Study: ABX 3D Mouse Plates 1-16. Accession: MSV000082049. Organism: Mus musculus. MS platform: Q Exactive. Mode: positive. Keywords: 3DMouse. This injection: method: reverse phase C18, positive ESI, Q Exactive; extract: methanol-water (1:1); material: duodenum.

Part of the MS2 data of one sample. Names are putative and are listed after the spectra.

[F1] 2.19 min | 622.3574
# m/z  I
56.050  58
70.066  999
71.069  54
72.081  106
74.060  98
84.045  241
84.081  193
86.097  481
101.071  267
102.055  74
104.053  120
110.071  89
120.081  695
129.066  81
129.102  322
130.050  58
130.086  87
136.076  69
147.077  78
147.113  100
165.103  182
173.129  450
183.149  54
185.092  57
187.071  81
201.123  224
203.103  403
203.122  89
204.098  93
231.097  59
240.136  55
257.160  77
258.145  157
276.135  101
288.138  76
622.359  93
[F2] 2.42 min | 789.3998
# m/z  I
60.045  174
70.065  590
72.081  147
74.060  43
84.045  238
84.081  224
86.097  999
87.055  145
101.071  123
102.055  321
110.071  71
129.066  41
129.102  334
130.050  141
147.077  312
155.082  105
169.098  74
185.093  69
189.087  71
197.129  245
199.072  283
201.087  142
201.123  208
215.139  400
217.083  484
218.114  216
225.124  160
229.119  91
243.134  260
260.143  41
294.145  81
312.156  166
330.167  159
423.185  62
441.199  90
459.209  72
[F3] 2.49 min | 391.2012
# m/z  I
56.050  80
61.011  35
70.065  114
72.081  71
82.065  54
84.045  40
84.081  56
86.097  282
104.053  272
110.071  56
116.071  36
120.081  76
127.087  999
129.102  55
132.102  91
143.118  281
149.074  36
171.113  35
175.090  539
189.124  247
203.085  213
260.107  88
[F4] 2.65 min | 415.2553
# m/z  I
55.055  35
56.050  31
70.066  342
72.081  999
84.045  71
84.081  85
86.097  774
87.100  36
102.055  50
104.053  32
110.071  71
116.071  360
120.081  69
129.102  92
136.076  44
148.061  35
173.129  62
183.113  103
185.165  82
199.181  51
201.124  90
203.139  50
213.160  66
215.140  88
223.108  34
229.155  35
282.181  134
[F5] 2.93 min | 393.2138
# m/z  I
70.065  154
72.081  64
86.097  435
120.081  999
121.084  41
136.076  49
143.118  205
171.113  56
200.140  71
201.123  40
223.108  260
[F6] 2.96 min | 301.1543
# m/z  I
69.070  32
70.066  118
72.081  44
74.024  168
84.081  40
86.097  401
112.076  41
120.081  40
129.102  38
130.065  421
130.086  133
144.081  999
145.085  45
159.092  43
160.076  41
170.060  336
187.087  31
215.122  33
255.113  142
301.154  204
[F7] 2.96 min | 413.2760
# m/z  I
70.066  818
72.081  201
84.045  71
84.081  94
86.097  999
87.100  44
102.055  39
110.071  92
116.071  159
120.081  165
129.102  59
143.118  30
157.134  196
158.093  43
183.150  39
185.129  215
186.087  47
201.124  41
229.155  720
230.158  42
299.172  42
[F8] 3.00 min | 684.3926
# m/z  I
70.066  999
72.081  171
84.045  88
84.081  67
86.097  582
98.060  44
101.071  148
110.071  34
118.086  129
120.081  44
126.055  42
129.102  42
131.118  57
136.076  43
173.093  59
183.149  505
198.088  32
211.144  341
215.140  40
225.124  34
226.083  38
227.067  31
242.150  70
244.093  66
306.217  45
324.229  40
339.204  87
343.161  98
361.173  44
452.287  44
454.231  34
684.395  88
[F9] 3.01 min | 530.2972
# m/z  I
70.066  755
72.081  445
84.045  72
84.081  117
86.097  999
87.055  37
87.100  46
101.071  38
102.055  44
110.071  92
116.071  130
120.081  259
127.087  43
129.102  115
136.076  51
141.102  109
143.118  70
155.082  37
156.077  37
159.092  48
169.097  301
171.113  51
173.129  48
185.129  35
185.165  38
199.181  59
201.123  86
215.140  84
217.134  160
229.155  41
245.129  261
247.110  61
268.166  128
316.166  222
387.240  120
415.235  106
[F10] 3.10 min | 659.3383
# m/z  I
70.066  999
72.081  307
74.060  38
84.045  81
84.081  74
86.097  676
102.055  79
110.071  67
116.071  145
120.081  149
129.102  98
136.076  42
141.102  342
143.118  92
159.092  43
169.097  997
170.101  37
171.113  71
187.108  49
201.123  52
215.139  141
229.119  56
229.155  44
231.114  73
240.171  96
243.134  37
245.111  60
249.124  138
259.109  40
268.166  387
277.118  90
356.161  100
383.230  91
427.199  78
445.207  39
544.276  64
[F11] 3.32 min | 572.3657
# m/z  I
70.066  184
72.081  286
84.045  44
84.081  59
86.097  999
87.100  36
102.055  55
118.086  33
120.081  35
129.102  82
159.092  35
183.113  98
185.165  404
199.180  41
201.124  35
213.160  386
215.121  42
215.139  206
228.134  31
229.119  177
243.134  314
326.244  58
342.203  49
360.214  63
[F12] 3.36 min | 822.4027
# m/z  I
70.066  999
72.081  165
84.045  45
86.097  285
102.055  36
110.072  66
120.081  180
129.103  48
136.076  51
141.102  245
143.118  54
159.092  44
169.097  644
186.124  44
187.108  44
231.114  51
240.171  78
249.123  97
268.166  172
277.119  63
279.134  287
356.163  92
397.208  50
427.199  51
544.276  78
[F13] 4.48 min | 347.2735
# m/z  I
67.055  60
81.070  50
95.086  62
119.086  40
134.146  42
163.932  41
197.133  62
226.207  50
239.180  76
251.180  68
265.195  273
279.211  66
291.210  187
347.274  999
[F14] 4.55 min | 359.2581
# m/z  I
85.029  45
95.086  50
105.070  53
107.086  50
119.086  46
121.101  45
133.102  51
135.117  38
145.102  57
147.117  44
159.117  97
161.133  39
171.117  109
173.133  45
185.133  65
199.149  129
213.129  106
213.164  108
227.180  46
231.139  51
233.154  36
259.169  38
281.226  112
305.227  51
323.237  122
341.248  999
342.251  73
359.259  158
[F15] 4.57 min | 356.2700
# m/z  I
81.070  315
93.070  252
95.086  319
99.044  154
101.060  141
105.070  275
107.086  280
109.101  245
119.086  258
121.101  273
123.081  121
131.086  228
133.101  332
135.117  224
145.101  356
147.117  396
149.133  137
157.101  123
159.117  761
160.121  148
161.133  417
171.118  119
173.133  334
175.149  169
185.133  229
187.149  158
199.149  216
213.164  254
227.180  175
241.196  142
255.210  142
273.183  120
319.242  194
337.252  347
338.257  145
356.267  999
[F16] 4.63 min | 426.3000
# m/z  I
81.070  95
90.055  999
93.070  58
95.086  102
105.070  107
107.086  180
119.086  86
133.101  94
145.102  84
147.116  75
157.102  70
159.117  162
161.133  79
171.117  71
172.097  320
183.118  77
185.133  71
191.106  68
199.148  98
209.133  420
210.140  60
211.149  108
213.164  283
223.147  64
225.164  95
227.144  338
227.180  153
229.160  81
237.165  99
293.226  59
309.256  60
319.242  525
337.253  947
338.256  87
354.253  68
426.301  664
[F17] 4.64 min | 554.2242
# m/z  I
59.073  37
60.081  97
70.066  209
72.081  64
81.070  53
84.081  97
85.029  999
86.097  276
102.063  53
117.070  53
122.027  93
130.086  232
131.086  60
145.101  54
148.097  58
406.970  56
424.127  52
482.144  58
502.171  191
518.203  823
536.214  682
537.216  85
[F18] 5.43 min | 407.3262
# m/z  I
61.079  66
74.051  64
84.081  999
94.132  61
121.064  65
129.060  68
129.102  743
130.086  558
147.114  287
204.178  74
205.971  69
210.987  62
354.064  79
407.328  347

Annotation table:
F1 (622.3574): Ion C29H48N7O8+, likely [M+H]+ of C29H47N7O8; structure open. Class: Polypeptides. Confidence 0.91.
Annotated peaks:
m/z 56.050 C3H6N+
m/z 70.066 C4H8N+
m/z 72.081 C4H10N+
m/z 74.060 C3H8NO+
m/z 84.045 C4H6NO+
m/z 84.081 C5H10N+
m/z 86.097 C5H12N+
m/z 101.071 C4H9N2O+
m/z 102.055 C4H8NO2+
m/z 110.071 C5H8N3+
m/z 120.081 C8H10N+
m/z 129.066 C5H9N2O2+
m/z 130.050 C5H8NO3+
m/z 130.086 C6H12NO2+
m/z 136.076 C8H10NO+
m/z 147.077 C5H11N2O3+
m/z 147.113 C6H15N2O2+
m/z 165.103 C9H13N2O+
m/z 173.129 C8H17N2O2+
m/z 183.149 C10H19N2O+
m/z 185.092 C8H13N2O3+
m/z 187.071 C7H11N2O4+
m/z 201.123 C9H17N2O3+
m/z 204.098 C7H14N3O4+
m/z 257.160 C11H21N4O3+
m/z 258.145 C11H20N3O4+
m/z 276.135 C14H18N3O3+
m/z 622.359 C29H48N7O8+ (precursor)
Possible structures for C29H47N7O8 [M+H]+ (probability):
CCC(C)C(NC(=O)C(N)CO)C(=O)NC(Cc1ccccc1)C(=O)NC(CCC(N)=O)C(=O)NC(CCCCN)C(=O)O (in silico) 0.19
none of these 0.81
F2 (789.3998): Ion C33H57N8O14+, likely [M+H]+ of C33H56N8O14; structure open. Class: Polypeptides.
Annotated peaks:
m/z 60.045 C2H6NO+
m/z 70.065 C4H8N+
m/z 72.081 C4H10N+
m/z 74.060 C3H8NO+
m/z 84.045 C4H6NO+
m/z 84.081 C5H10N+
m/z 86.097 C5H12N+
m/z 87.055 C3H7N2O+
m/z 101.071 C4H9N2O+
m/z 102.055 C4H8NO2+
m/z 110.071 C5H8N3+
m/z 129.066 C5H9N2O2+
m/z 130.050 C5H8NO3+
m/z 147.077 C5H11N2O3+
m/z 155.082 C7H11N2O2+
m/z 169.098 C8H13N2O2+
m/z 185.093 C8H13N2O3+
m/z 189.087 C7H13N2O4+
m/z 197.129 C10H17N2O2+
m/z 199.072 C8H11N2O4+
m/z 201.087 C8H13N2O4+
m/z 201.123 C9H17N2O3+
m/z 215.139 C10H19N2O3+
m/z 217.083 C8H13N2O5+
m/z 218.114 C8H16N3O4+
m/z 225.124 C11H17N2O3+
m/z 243.134 C11H19N2O4+
m/z 260.143 C19H18N+
m/z 294.145 C14H20N3O4+
m/z 312.156 C14H22N3O5+
F3 (391.2012): Ion C16H31N4O5S+, likely [M+H]+ of C16H30N4O5S; structure open. Class: Polypeptides. Confidence 0.91.
Annotated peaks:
m/z 56.050 C3H6N+
m/z 70.065 C4H8N+
m/z 72.081 C4H10N+
m/z 82.065 C5H8N+
m/z 84.045 C4H6NO+
m/z 84.081 C5H10N+
m/z 86.097 C5H12N+
m/z 104.053 C4H10NS+
m/z 110.071 C5H8N3+
m/z 120.081 C8H10N+
m/z 127.087 C6H11N2O+
m/z 132.102 C6H14NO2+
m/z 143.118 C7H15N2O+
m/z 175.090 C7H15N2OS+
m/z 189.124 C8H17N2O3+
m/z 260.107 C10H18N3O3S+ (loss of C6H13NO2)
F4 (415.2553): Ion C19H35N4O6+, likely [M+H]+ of C19H34N4O6; structure open.
Annotated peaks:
m/z 70.066 C4H8N+
m/z 72.081 C4H10N+
m/z 84.045 C4H6NO+
m/z 84.081 C5H10N+
m/z 86.097 C5H12N+
m/z 102.055 C4H8NO2+
m/z 110.071 C5H8N3+
m/z 116.071 C5H10NO2+
m/z 120.081 C8H10N+
m/z 136.076 C8H10NO+
m/z 173.129 C8H17N2O2+
m/z 183.113 C9H15N2O2+
m/z 185.165 C10H21N2O+
m/z 199.181 C11H23N2O+
m/z 201.124 C9H17N2O3+
m/z 203.139 C9H19N2O3+
m/z 213.160 C11H21N2O2+
m/z 215.140 C10H19N2O3+
m/z 282.181 C14H24N3O3+ (loss of C5H11NO3)
F5 (393.2138): Ion C19H29N4O5+, likely [M+H]+ of C19H28N4O5; structure open. Class: Polypeptides.
Annotated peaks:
m/z 70.065 C4H8N+
m/z 72.081 C4H10N+
m/z 86.097 C5H12N+
m/z 120.081 C8H10N+
m/z 136.076 C8H10NO+
m/z 143.118 C7H15N2O+
m/z 171.113 C8H15N2O2+
m/z 200.140 C9H18N3O2+ (loss of C10H11NO3)
m/z 201.123 C9H17N2O3+ (loss of C10H12N2O2)
m/z 223.108 C11H15N2O3+ (loss of C8H14N2O2)
F6 (301.1543): Ion formula C17H21N2O3+; adduct and structure open.
Annotated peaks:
m/z 70.066 C4H8N+
m/z 72.081 C4H10N+
m/z 74.024 C2H4NO2+
m/z 84.081 C5H10N+
m/z 86.097 C5H12N+
m/z 112.076 C6H10NO+ (loss of C11H11NO2)
m/z 130.065 C9H8N+ (loss of C8H13NO3)
m/z 130.086 C6H12NO2+ (loss of C11H9NO)
m/z 144.081 C10H10N+ (loss of C7H11NO3)
m/z 159.092 C10H11N2+ (loss of C7H10O3)
m/z 160.076 C10H10NO+ (loss of C7H11NO2)
m/z 170.060 C11H8NO+ (loss of C6H13NO2)
m/z 255.113 C15H15N2O2+ (loss of C2H6O)
m/z 301.154 C17H21N2O3+ (precursor)
F7 (413.2760): Ion C20H37N4O5+, likely [M+H]+ of C20H36N4O5; structure open. Class: Polypeptides.
Annotated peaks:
m/z 70.066 C4H8N+
m/z 72.081 C4H10N+
m/z 84.045 C4H6NO+
m/z 84.081 C5H10N+
m/z 86.097 C5H12N+
m/z 110.071 C5H8N3+
m/z 116.071 C5H10NO2+
m/z 120.081 C8H10N+
m/z 157.134 C8H17N2O+
m/z 158.093 C6H12N3O2+
m/z 185.129 C9H17N2O2+
m/z 186.087 C7H12N3O3+
m/z 201.124 C9H17N2O3+
m/z 229.155 C11H21N2O3+ (loss of C9H16N2O2)
m/z 299.172 C13H23N4O4+ (loss of C7H14O)
F8 (684.3926): Ion C31H54N7O10+, likely [M+H]+ of C31H53N7O10; structure open. Confidence 0.99.
Annotated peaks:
m/z 70.066 C4H8N+
m/z 72.081 C4H10N+
m/z 84.045 C4H6NO+
m/z 84.081 C5H10N+
m/z 86.097 C5H12N+
m/z 98.060 C5H8NO+
m/z 101.071 C4H9N2O+
m/z 118.086 C5H12NO2+
m/z 120.081 C8H10N+
m/z 126.055 C6H8NO2+
m/z 131.118 C6H15N2O+
m/z 136.076 C8H10NO+
m/z 173.093 C7H13N2O3+
m/z 183.149 C10H19N2O+
m/z 211.144 C11H19N2O2+
m/z 242.150 C11H20N3O3+
m/z 244.093 C9H14N3O5+
m/z 306.217 C17H28N3O2+
m/z 324.229 C17H30N3O3+
m/z 339.204 C16H27N4O4+
m/z 361.173 C14H25N4O7+
m/z 684.395 C31H54N7O10+ (precursor)
F9 (530.2972): Ion C27H40N5O6+, likely [M+H]+ of C27H39N5O6; structure open. Class: Polypeptides. Confidence 0.94.
Annotated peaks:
m/z 70.066 C4H8N+
m/z 72.081 C4H10N+
m/z 84.045 C4H6NO+
m/z 84.081 C5H10N+
m/z 86.097 C5H12N+
m/z 102.055 C4H8NO2+
m/z 110.071 C5H8N3+
m/z 116.071 C5H10NO2+
m/z 120.081 C8H10N+
m/z 127.087 C6H11N2O+
m/z 136.076 C8H10NO+
m/z 141.102 C7H13N2O+
m/z 143.118 C7H15N2O+
m/z 159.092 C10H11N2+
m/z 169.097 C8H13N2O2+
m/z 171.113 C8H15N2O2+
m/z 173.129 C8H17N2O2+
m/z 199.181 C11H23N2O+
m/z 201.123 C9H17N2O3+
m/z 215.140 C10H19N2O3+
m/z 217.134 C13H17N2O+
m/z 229.155 C11H21N2O3+
m/z 245.129 C14H17N2O2+
m/z 268.166 C13H22N3O3+
m/z 316.166 C17H22N3O3+
m/z 387.240 C21H31N4O3+ (loss of C6H9NO3)
m/z 415.235 C22H31N4O4+ (loss of C5H9NO2)
Possible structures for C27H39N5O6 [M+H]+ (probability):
CC(NC(=O)C1CCCN1C(=O)C(N)Cc1ccccc1)C(=O)NC(C(=O)N1CCCC1C(=O)O)C(C)C (in silico) 0.13
none of these 0.87
F10 (659.3383): Ion C32H47N6O9+, likely [M+H]+ of C32H46N6O9; structure open.
Annotated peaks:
m/z 70.066 C4H8N+
m/z 72.081 C4H10N+
m/z 84.045 C4H6NO+
m/z 84.081 C5H10N+
m/z 86.097 C5H12N+
m/z 102.055 C4H8NO2+
m/z 110.071 C5H8N3+
m/z 116.071 C5H10NO2+
m/z 120.081 C8H10N+
m/z 136.076 C8H10NO+
m/z 141.102 C7H13N2O+
m/z 143.118 C7H15N2O+
m/z 159.092 C10H11N2+
m/z 169.097 C8H13N2O2+
m/z 171.113 C8H15N2O2+
m/z 187.108 C8H15N2O3+
m/z 201.123 C9H17N2O3+
m/z 215.139 C10H19N2O3+
m/z 229.119 C10H17N2O4+
m/z 229.155 C11H21N2O3+
m/z 231.114 C13H15N2O2+
m/z 240.171 C12H22N3O2+
m/z 249.124 C13H17N2O3+
m/z 268.166 C13H22N3O3+
m/z 277.118 C14H17N2O4+
m/z 356.161 C19H22N3O4+
m/z 383.230 C18H31N4O5+
m/z 544.276 C27H38N5O7+ (loss of C5H9NO2)
F11 (572.3657): Ion C27H50N5O8+, likely [M+H]+ of C27H49N5O8; structure open. Class: Carboxylic acids and derivatives.
Annotated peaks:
m/z 70.066 C4H8N+
m/z 72.081 C4H10N+
m/z 84.045 C4H6NO+
m/z 84.081 C5H10N+
m/z 86.097 C5H12N+
m/z 102.055 C4H8NO2+
m/z 183.113 C9H15N2O2+
m/z 185.165 C10H21N2O+
m/z 199.180 C11H23N2O+
m/z 213.160 C11H21N2O2+
m/z 215.139 C10H19N2O3+
m/z 229.119 C10H17N2O4+
m/z 243.134 C11H19N2O4+
m/z 326.244 C17H32N3O3+
m/z 342.203 C16H28N3O5+
m/z 360.214 C16H30N3O6+
F12 (822.4027): Ion C41H56N7O11+, likely [M+H]+ of C41H55N7O11; structure open. Class: Carboxylic acids and derivatives.
Annotated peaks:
m/z 70.066 C4H8N+
m/z 72.081 C4H10N+
m/z 84.045 C4H6NO+
m/z 86.097 C5H12N+
m/z 110.072 C5H8N3+
m/z 120.081 C8H10N+
m/z 136.076 C8H10NO+
m/z 141.102 C7H13N2O+
m/z 143.118 C7H15N2O+
m/z 159.092 C10H11N2+
m/z 169.097 C8H13N2O2+
m/z 186.124 C8H16N3O2+
m/z 187.108 C8H15N2O3+
m/z 231.114 C13H15N2O2+
m/z 240.171 C12H22N3O2+
m/z 249.123 C13H17N2O3+
m/z 268.166 C13H22N3O3+
m/z 277.119 C14H17N2O4+
m/z 279.134 C14H19N2O4+
m/z 427.199 C22H27N4O5+
F13 (347.2735): Tentative composition C26H35+. Confidence 0.77.
Annotated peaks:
m/z 67.055 C5H7+
m/z 81.070 C6H9+
m/z 95.086 C7H11+
m/z 119.086 C9H11+
m/z 197.133 C15H17+ (loss of C11H18)
m/z 239.180 C18H23+ (loss of C8H12)
m/z 251.180 C19H23+ (loss of C7H12)
m/z 265.195 C20H25+ (loss of C6H10)
m/z 279.211 C21H27+ (loss of C5H8)
m/z 291.210 C22H27+ (loss of C4H8)
m/z 347.274 C26H35+ (precursor)
F14 (359.2581): [M+H-2H2O]+ of C23H38O5; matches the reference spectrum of CC(CC(=O)O)C1CCC2C3C(O)CC4CC(O)CCC4(C)C3CC(O)C12C. No standard was run, so an isomer is possible.
Annotated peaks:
m/z 105.070 C8H9+
m/z 107.086 C8H11+
m/z 119.086 C9H11+
m/z 121.101 C9H13+
m/z 133.102 C10H13+
m/z 135.117 C10H15+
m/z 145.102 C11H13+
m/z 147.117 C11H15+
m/z 159.117 C12H15+
m/z 161.133 C12H17+ (loss of C11H18O3)
m/z 171.117 C13H15+ (loss of C10H20O3)
m/z 173.133 C13H17+ (loss of C10H18O3)
m/z 185.133 C14H17+ (loss of C9H18O3)
m/z 199.149 C15H19+ (loss of C8H16O3)
m/z 213.129 C15H17O+ (loss of C8H18O2)
m/z 213.164 C16H21+ (loss of C7H14O3)
m/z 227.180 C17H23+ (loss of C6H12O3)
m/z 231.139 C15H19O2+ (loss of C8H16O)
m/z 233.154 C15H21O2+ (loss of C8H14O)
m/z 259.169 C17H23O2+ (loss of C6H12O)
m/z 281.226 C21H29+ (loss of C2H6O3)
m/z 305.227 C23H29+ (loss of 3 H2O)
m/z 323.237 C23H31O+ (loss of 2 H2O)
m/z 341.248 C23H33O2+ (loss of H2O)
m/z 359.259 C23H35O3+ (precursor)
F15 (356.2700): Best formula C22H33N3O as [M+H]+; not identified further.
Annotated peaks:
m/z 81.070 C6H9+
m/z 93.070 C7H9+
m/z 95.086 C7H11+
m/z 105.070 C8H9+
m/z 107.086 C8H11+
m/z 109.101 C8H13+
m/z 119.086 C9H11+
m/z 121.101 C9H13+
m/z 123.081 C8H11O+
m/z 131.086 C10H11+
m/z 133.101 C10H13+
m/z 135.117 C10H15+
m/z 145.101 C11H13+
m/z 147.117 C11H15+
m/z 149.133 C11H17+
m/z 157.101 C12H13+ (loss of C10H21N3O)
m/z 159.117 C12H15+ (loss of C10H19N3O)
m/z 161.133 C12H17+ (loss of C10H17N3O)
m/z 171.118 C13H15+ (loss of C9H19N3O)
m/z 173.133 C13H17+ (loss of C9H17N3O)
m/z 175.149 C13H19+ (loss of C9H15N3O)
m/z 185.133 C14H17+ (loss of C8H17N3O)
m/z 187.149 C14H19+ (loss of C8H15N3O)
m/z 199.149 C15H19+ (loss of C7H15N3O)
m/z 213.164 C16H21+ (loss of C6H13N3O)
m/z 227.180 C17H23+ (loss of C5H11N3O)
m/z 241.196 C18H25+ (loss of C4H9N3O)
m/z 273.183 C16H23N3O+•
m/z 337.252 C22H31N3+•
m/z 356.267 C22H34N3O+ (precursor)
F16 (426.3000): Ion C27H40NO3+, likely [M+H-2H2O]+ of C27H43NO5; structure open. Class: Steroids and steroid derivatives. Confidence 0.93.
Annotated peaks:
m/z 81.070 C6H9+
m/z 90.055 C3H8NO2+
m/z 93.070 C7H9+
m/z 95.086 C7H11+
m/z 105.070 C8H9+
m/z 107.086 C8H11+
m/z 119.086 C9H11+
m/z 133.101 C10H13+
m/z 145.102 C11H13+
m/z 147.116 C11H15+
m/z 157.102 C12H13+
m/z 159.117 C12H15+
m/z 161.133 C12H17+
m/z 171.117 C13H15+
m/z 172.097 C8H14NO3+
m/z 183.118 C14H15+
m/z 185.133 C14H17+
m/z 191.106 C12H15O2+
m/z 199.148 C15H19+
m/z 209.133 C16H17+
m/z 211.149 C16H19+
m/z 213.164 C16H21+
m/z 225.164 C17H21+
m/z 227.144 C16H19O+ (loss of C11H21NO2)
m/z 227.180 C17H23+ (loss of C10H17NO3)
m/z 293.226 C22H29+ (loss of C5H11NO3)
m/z 319.242 C24H31+ (loss of C3H9NO3)
m/z 337.253 C24H33O+ (loss of C3H7NO2)
m/z 426.301 C27H40NO3+ (precursor)
F17 (554.2242): Formula only (level 4): ion C26H36NO12+; adduct uncertain.
Annotated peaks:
m/z 60.081 C3H10N+
m/z 70.066 C4H8N+
m/z 72.081 C4H10N+
m/z 81.070 C6H9+
m/z 84.081 C5H10N+
m/z 85.029 C4H5O2+
m/z 86.097 C5H12N+
m/z 117.070 C9H9+
m/z 130.086 C6H12NO2+
m/z 131.086 C10H11+
m/z 145.101 C11H13+
m/z 148.097 C6H14NO3+
m/z 502.171 C25H28NO10+ (loss of CH8O2)
m/z 518.203 C26H32NO10+ (loss of 2 H2O)
m/z 536.214 C26H34NO11+ (loss of H2O)
F18 (407.3262): Ion C24H43N2O3+, likely [M+H]+ of C24H42N2O3; structure open. Confidence 0.97.
Annotated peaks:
m/z 84.081 C5H10N+
m/z 121.064 C8H9O+
m/z 130.086 C6H12NO2+
m/z 147.114 C6H15N2O2+
m/z 407.328 C24H43N2O3+ (precursor)
